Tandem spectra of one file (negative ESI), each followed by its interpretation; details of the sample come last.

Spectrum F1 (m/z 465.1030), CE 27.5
- Vs [60-100%]: 167.035 [C8H7O4-]
- S [25-60%]: 125.024 [C6H5O3-], 345.061 [C17H13O8- (C4H8O4 lost)]
- M [5-25%]: 59.014 [C2H3O2-], 81.034 [C5H5O-], 95.050 [C6H7O-], 99.045 [C5H7O2-], 109.029 [C6H5O2-], 123.045 [C7H7O2-], 133.029 [C8H5O2-], 137.024 [C7H5O3-], 145.051 [C6H9O4-], 197.045 [C9H9O5-], 235.024 [C11H7O6-], 287.077 [C12H15O8- (C9H6O4 lost)], 375.071 [C18H15O9- (C3H6O3 lost)]
- W [0-5%]: 83.014, 97.029, 177.019 [C9H5O4-], 193.014, 209.045, 265.035
[M-H]- of C21H22O12: O=C1c2c(cc(O)c(C3OC(CO)C(O)C(O)C3O)c2O)OC(c2ccc(O)c(O)c2)C1O, or an isomer much like it. Class: Flavonoids.

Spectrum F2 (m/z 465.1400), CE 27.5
- Vs [60-100%]: 255.030
- S [25-60%]: 123.045 [C7H7O2-], 151.040 [C8H7O3-], 179.035 [C9H7O4-], 270.053 [C15H10O5-•], 285.077 [C16H13O5- (C6H12O6 lost)], 303.087 [C16H15O6- (C6H10O5 lost)]
- M [5-25%]: 59.014 [C2H3O2-], 108.022 [C6H4O2-•], 120.082, 134.061, 164.071, 178.051, 256.033, 465.139 [C22H25O11- (precursor)]
- W [0-5%]: 71.014, 89.024, 101.024, 125.025, 136.017, 167.035, 304.090
Likely formula C22H26O11 ([M-H]-, ion C22H25O11-).

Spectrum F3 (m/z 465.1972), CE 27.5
- Vs [60-100%]: 465.197 [C20H33O12- (precursor)]
- S [25-60%]: 75.009 [C2H3O3-], 85.029 [C4H5O2-], 113.024 [C5H5O3-]
- M [5-25%]: 59.014 [C2H3O2-], 71.014 [C3H3O2-], 87.009 [C3H3O3-], 99.009 [C4H3O3-], 101.024 [C4H5O3-]
- W [0-5%]: 55.019 [C3H3O-], 57.034 [C3H5O-], 70.008, 72.993 [C2HO3-], 73.029 [C3H5O2-], 83.014 [C4H3O2-], 89.024 [C3H5O3-], 95.014 [C5H3O2-], 111.009 [C5H3O3-], 115.004, 161.045 [C6H9O5-], 175.025, 229.144
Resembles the [M+HCOO]- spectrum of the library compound (CC1(C)C2CC=C(COC3OC(COC4OCC(O)(CO)C4O)C(O)C(O)C3O)C1C2, m/z 491.2134); the precursor differs by -C2H2. (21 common, 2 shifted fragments) Ion C20H33O12-, neutral C19H32O10. Reads as C2H2 fewer. The formula is firmer than the structure.

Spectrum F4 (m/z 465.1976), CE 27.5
- Vs [60-100%]: 465.198 [C20H33O12- (precursor)]
- S [25-60%]: 85.030 [C4H5O2-]
- M [5-25%]: 59.014 [C2H3O2-], 71.014 [C3H3O2-], 75.009 [C2H3O3-], 87.009 [C3H3O3-], 89.024 [C3H5O3-], 99.009 [C4H3O3-], 101.024 [C4H5O3-], 113.025 [C5H5O3-]
- W [0-5%]: 55.019 [C3H3O-], 57.034 [C3H5O-], 69.958, 72.993 [C2HO3-], 73.030 [C3H5O2-], 83.014 [C4H3O2-], 95.014 [C5H3O2-], 115.004, 119.035, 129.092, 175.025, 303.135
Level 3: related to the [M+HCOO]- ion of a known compound, CC1(C)C2CC=C(COC3OC(COC4OCC(O)(CO)C4O)C(O)C(O)C3O)C1C2, with -C2H2 (-26.0157 Da). 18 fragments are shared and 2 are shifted. Formula C19H32O10, [M+HCOO]-. Probably C2H2 fewer; the site is not known. The link is tentative.

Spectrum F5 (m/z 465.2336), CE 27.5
- Vs [60-100%]: 59.014 [C2H3O2-]
- M [5-25%]: 71.014 [C3H3O2-], 89.024 [C3H5O3-], 101.024 [C4H5O3-], 119.035 [C4H7O4-], 167.035 [C8H7O4-], 167.108 [C10H15O2-], 179.056 [C6H11O6-], 405.212 [C19H33O9- (C2H4O2 lost)]
- W [0-5%]: 57.034, 61.988, 85.030, 113.024 [C5H5O3-], 125.025, 143.035, 149.097, 161.045, 235.025, 285.124, 303.088, 345.062, 465.235 [C21H37O11- (precursor)]
Ion formula C21H37O11-; adduct and structure open.

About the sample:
Species named by the depositors: Erythrina variegata
Acquired on: Q Exactive
Study: Reference metabolome of Erythrina variegata, several tissues, redundant spectra removed
